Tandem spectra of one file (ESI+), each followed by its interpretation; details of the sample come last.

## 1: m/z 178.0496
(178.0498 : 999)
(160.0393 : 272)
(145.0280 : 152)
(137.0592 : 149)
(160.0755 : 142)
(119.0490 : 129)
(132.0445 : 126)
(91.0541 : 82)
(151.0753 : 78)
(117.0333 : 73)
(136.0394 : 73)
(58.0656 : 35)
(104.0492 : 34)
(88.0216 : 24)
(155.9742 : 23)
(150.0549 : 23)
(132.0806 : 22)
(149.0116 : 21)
Ion formula C9H8NO3+; adduct and structure open. (p = 0.98). It comes off at 110 s.
Peak formulas, by exact mass: 91.0541: C7H7+ (loss of C2HNO3) | 104.0492: C7H6N+ (loss of C2H2O3) | 117.0333: C8H5O+ (loss of CH3NO2) | 119.0490: C8H7O+ (loss of CHNO2) | 132.0445: C8H6NO+ (loss of CH2O2) | 136.0394: C7H6NO2+ (loss of C2H2O) | 150.0549: C8H8NO2+ (loss of CO) | 160.0393: C9H6NO2+ (loss of H2O) | 178.0498: precursor

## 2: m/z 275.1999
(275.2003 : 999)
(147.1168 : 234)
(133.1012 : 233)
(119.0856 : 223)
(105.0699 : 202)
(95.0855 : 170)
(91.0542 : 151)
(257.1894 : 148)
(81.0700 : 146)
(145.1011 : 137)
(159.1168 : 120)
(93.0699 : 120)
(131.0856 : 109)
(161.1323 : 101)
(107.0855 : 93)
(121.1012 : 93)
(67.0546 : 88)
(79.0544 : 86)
Ion formula C18H27O2+; adduct and structure open. Class: Fatty Acyls. (p = 1.00). It comes off at 270 s.
Peak formulas, by exact mass: 67.0546: C5H7+ | 79.0544: C6H7+ (loss of C12H20O2) | 81.0700: C6H9+ (loss of C12H18O2) | 91.0542: C7H7+ (loss of C11H20O2) | 93.0699: C7H9+ (loss of C11H18O2) | 95.0855: C7H11+ (loss of C11H16O2) | 105.0699: C8H9+ (loss of C10H18O2) | 107.0855: C8H11+ (loss of C10H16O2) | 119.0856: C9H11+ (loss of C9H16O2) | 121.1012: C9H13+ (loss of C9H14O2) | 131.0856: C10H11+ (loss of C8H16O2) | 133.1012: C10H13+ (loss of C8H14O2) | 145.1011: C11H13+ (loss of C7H14O2) | 147.1168: C11H15+ (loss of C7H12O2) | 159.1168: C12H15+ (loss of C6H12O2) | 161.1323: C12H17+ (loss of C6H10O2) | 257.1894: C18H25O+ (loss of H2O) | 275.2003: precursor

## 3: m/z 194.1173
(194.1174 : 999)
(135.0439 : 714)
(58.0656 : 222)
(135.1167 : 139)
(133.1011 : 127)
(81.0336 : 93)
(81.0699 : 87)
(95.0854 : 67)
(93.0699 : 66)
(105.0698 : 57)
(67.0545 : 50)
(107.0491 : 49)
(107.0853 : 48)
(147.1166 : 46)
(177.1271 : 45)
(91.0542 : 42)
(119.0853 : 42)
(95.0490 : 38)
Ion formula C11H16NO2+; adduct and structure open. (p = 1.00). It comes off at 281 s.
Peak formulas, by exact mass: 58.0656: C3H8N+ (loss of C8H8O2) | 67.0545: C5H7+ (loss of C6H9NO2) | 81.0336: C5H5O+ (loss of C6H11NO) | 81.0699: C6H9+ (loss of C5H7NO2) | 91.0542: C7H7+ (loss of C4H9NO2) | 93.0699: C7H9+ (loss of C4H7NO2) | 95.0490: C6H7O+ (loss of C5H9NO) | 95.0854: C7H11+ (loss of C4H5NO2) | 105.0698: C8H9+ (loss of C3H7NO2) | 107.0491: C7H7O+ (loss of C4H9NO) | 107.0853: C8H11+ (loss of C3H5NO2) | 119.0853: C9H11+ (loss of C2H5NO2) | 133.1011: C10H13+ (loss of CH3NO2) | 135.0439: C8H7O2+ (loss of C3H9N) | 135.1167: C10H15+ (loss of CHNO2) | 194.1174: precursor
Structure candidates for C11H16NO2 [M]+, most likely first: (4-carboxyphenyl)methyl-trimethylazanium, C[N+](C)(C)Cc1ccc(C(=O)O)cc1, p=0.30 | not listed, p=0.70

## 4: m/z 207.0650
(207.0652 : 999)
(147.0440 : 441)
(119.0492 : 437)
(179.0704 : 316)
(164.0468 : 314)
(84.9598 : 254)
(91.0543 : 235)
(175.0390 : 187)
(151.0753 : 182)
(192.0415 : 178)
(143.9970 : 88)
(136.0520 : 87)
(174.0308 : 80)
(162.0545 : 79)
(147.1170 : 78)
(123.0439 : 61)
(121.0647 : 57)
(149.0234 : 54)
Ion formula C11H11O4+; adduct and structure open. (p = 1.00). It comes off at 287 s.
Peak formulas, by exact mass: 91.0543: C7H7+ (loss of C4H4O4) | 119.0492: C8H7O+ (loss of C3H4O3) | 121.0647: C8H9O+ (loss of C3H2O3) | 123.0439: C7H7O2+ (loss of C4H4O2) | 136.0520: C8H8O2+• | 147.0440: C9H7O2+ (loss of C2H4O2) | 149.0234: C8H5O3+ (loss of C3H6O) | 151.0753: C9H11O2+ (loss of C2O2) | 164.0468: C9H8O3+• | 174.0308: C10H6O3+• | 175.0390: C10H7O3+ (loss of CH4O) | 179.0704: C10H11O3+ (loss of CO) | 192.0415: C10H8O4+• | 207.0652: precursor

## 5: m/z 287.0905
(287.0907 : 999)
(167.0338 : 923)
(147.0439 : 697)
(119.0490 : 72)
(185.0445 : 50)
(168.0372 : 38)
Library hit: Sakuranetin; C16H14O5; [M+H]+; COc1cc(O)c2c(c1)OC(c1ccc(O)cc1)CC2=O. Belongs to Phenylpropanoids and polyketides > Flavonoids. It comes off at 301 s.
Peak formulas, by exact mass: 119.0490: C8H7O+ (loss of C8H8O4) | 147.0439: C9H7O2+ (loss of C7H8O3) | 167.0338: C8H7O4+ (loss of C8H8O) | 287.0907: precursor

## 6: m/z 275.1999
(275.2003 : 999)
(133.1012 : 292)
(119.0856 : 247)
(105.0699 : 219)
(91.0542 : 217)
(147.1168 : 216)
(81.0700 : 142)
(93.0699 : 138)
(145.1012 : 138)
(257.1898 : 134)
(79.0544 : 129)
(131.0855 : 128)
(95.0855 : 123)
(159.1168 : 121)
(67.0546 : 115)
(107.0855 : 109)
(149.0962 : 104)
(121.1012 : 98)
Ion formula C18H27O2+; adduct and structure open. Class: Fatty Acyls. (p = 1.00). It comes off at 312 s.
Peak formulas, by exact mass: 67.0546: C5H7+ | 79.0544: C6H7+ (loss of C12H20O2) | 81.0700: C6H9+ (loss of C12H18O2) | 91.0542: C7H7+ (loss of C11H20O2) | 93.0699: C7H9+ (loss of C11H18O2) | 95.0855: C7H11+ (loss of C11H16O2) | 105.0699: C8H9+ (loss of C10H18O2) | 107.0855: C8H11+ (loss of C10H16O2) | 119.0856: C9H11+ (loss of C9H16O2) | 121.1012: C9H13+ (loss of C9H14O2) | 131.0855: C10H11+ (loss of C8H16O2) | 133.1012: C10H13+ (loss of C8H14O2) | 145.1012: C11H13+ (loss of C7H14O2) | 147.1168: C11H15+ (loss of C7H12O2) | 149.0962: C10H13O+ (loss of C8H14O) | 159.1168: C12H15+ (loss of C6H12O2) | 257.1898: C18H25O+ (loss of H2O) | 275.2003: precursor

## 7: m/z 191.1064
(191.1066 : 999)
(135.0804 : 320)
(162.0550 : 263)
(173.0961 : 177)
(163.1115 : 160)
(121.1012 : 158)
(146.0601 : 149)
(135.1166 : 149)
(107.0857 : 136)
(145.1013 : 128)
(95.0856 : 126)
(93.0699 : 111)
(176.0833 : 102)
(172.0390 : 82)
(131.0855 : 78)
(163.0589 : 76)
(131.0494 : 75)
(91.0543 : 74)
Ion formula C12H15O2+; adduct and structure open. (p = 0.99). It comes off at 312 s.
Peak formulas, by exact mass: 91.0543: C7H7+ (loss of C5H8O2) | 93.0699: C7H9+ (loss of C5H6O2) | 95.0856: C7H11+ (loss of C5H4O2) | 107.0857: C8H11+ (loss of C4H4O2) | 121.1012: C9H13+ (loss of C3H2O2) | 131.0494: C9H7O+ (loss of C3H8O) | 131.0855: C10H11+ (loss of C2H4O2) | 135.0804: C9H11O+ (loss of C3H4O) | 135.1166: C10H15+ (loss of C2O2) | 145.1013: C11H13+ (loss of CH2O2) | 163.1115: C11H15O+ (loss of CO) | 173.0961: C12H13O+ (loss of H2O) | 176.0833: C11H12O2+• | 191.1066: precursor

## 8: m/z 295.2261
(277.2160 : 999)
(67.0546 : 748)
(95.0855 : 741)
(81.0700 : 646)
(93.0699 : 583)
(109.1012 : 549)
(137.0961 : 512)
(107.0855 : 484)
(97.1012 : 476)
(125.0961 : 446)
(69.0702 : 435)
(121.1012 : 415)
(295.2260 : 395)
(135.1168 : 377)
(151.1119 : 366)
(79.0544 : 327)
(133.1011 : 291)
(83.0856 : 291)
Ion formula C18H31O3+; adduct and structure open. (p = 1.00). It comes off at 323 s.
Peak formulas, by exact mass: 67.0546: C5H7+ | 69.0702: C5H9+ | 79.0544: C6H7+ | 81.0700: C6H9+ | 83.0856: C6H11+ | 93.0699: C7H9+ | 95.0855: C7H11+ | 97.1012: C7H13+ (loss of C11H18O3) | 107.0855: C8H11+ (loss of C10H20O3) | 109.1012: C8H13+ (loss of C10H18O3) | 121.1012: C9H13+ (loss of C9H18O3) | 125.0961: C8H13O+ (loss of C10H18O2) | 133.1011: C10H13+ (loss of C8H18O3) | 135.1168: C10H15+ (loss of C8H16O3) | 137.0961: C9H13O+ (loss of C9H18O2) | 151.1119: C10H15O+ (loss of C8H16O2) | 277.2160: C18H29O2+ (loss of H2O) | 295.2260: precursor

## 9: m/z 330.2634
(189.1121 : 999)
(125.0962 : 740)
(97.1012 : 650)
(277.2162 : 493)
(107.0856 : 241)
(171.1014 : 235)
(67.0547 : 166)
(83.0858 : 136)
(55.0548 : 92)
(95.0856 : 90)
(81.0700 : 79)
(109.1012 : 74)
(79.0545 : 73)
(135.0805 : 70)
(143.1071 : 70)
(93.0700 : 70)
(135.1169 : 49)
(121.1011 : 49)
Ion formula C18H36NO4+; adduct and structure open. Class: Fatty Acyls. (p = 1.00). It comes off at 323 s.
Peak formulas, by exact mass: 55.0548: C4H7+ | 67.0547: C5H7+ | 79.0545: C6H7+ | 81.0700: C6H9+ | 83.0858: C6H11+ | 93.0700: C7H9+ | 95.0856: C7H11+ | 97.1012: C7H13+ | 107.0856: C8H11+ | 109.1012: C8H13+ | 121.1011: C9H13+ | 125.0962: C8H13O+ | 135.0805: C9H11O+ (loss of C9H25NO3) | 135.1169: C10H15+ (loss of C8H21NO4) | 143.1071: C8H15O2+ (loss of C10H21NO2) | 171.1014: C9H15O3+ (loss of C9H21NO) | 189.1121: C9H17O4+ (loss of C9H19N) | 277.2162: C18H29O2+ (loss of 2 H2O + NH3)

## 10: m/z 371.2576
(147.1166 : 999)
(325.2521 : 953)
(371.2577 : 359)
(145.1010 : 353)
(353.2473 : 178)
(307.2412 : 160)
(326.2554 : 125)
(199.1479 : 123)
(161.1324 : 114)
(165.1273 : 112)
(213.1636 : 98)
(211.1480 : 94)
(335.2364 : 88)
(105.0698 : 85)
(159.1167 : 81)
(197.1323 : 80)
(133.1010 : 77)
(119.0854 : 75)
Ion formula C24H35O3+; adduct and structure open. Class: Steroids and steroid derivatives. (p = 1.00). It comes off at 328 s.
Peak formulas, by exact mass: 105.0698: C8H9+ | 119.0854: C9H11+ | 133.1010: C10H13+ | 145.1010: C11H13+ | 147.1166: C11H15+ | 159.1167: C12H15+ | 161.1324: C12H17+ | 165.1273: C11H17O+ | 197.1323: C15H17+ (loss of C9H18O3) | 199.1479: C15H19+ (loss of C9H16O3) | 211.1480: C16H19+ (loss of C8H16O3) | 213.1636: C16H21+ (loss of C8H14O3) | 307.2412: C23H31+ (loss of CH2O2 + H2O) | 325.2521: C23H33O+ (loss of CH2O2) | 335.2364: C24H31O+ (loss of 2 H2O) | 353.2473: C24H33O2+ (loss of H2O) | 371.2577: precursor

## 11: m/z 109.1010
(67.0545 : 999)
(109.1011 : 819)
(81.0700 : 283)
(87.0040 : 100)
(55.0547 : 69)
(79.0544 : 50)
Ion formula C8H13+; adduct and structure open. (p = 1.00). It comes off at 343 s.
Peak formulas, by exact mass: 55.0547: C4H7+ (loss of C4H6) | 67.0545: C5H7+ (loss of C3H6) | 79.0544: C6H7+ (loss of C2H6) | 81.0700: C6H9+ (loss of C2H4) | 109.1011: precursor

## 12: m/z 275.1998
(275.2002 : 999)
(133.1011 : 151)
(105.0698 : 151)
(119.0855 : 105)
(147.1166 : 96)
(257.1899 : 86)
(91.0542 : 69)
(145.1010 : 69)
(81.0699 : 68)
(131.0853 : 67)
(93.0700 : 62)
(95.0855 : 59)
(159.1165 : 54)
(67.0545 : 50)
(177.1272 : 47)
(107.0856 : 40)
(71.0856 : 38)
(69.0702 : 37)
Ion formula C18H27O2+; adduct and structure open. Class: Fatty Acyls. (p = 1.00). It comes off at 353 s.
Peak formulas, by exact mass: 67.0545: C5H7+ | 69.0702: C5H9+ | 71.0856: C5H11+ | 81.0699: C6H9+ (loss of C12H18O2) | 91.0542: C7H7+ (loss of C11H20O2) | 93.0700: C7H9+ (loss of C11H18O2) | 95.0855: C7H11+ (loss of C11H16O2) | 105.0698: C8H9+ (loss of C10H18O2) | 107.0856: C8H11+ (loss of C10H16O2) | 119.0855: C9H11+ (loss of C9H16O2) | 131.0853: C10H11+ (loss of C8H16O2) | 133.1011: C10H13+ (loss of C8H14O2) | 145.1010: C11H13+ (loss of C7H14O2) | 147.1166: C11H15+ (loss of C7H12O2) | 159.1165: C12H15+ (loss of C6H12O2) | 177.1272: C12H17O+ (loss of C6H10O) | 257.1899: C18H25O+ (loss of H2O) | 275.2002: precursor

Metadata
Organism: Homo sapiens
Mass spectrometer: Q Exactive
Preparation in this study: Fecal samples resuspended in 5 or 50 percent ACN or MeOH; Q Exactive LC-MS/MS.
Run details: extract: 50% acetonitrile; material: feces
Study: Fecal characterization test dataset
MassIVE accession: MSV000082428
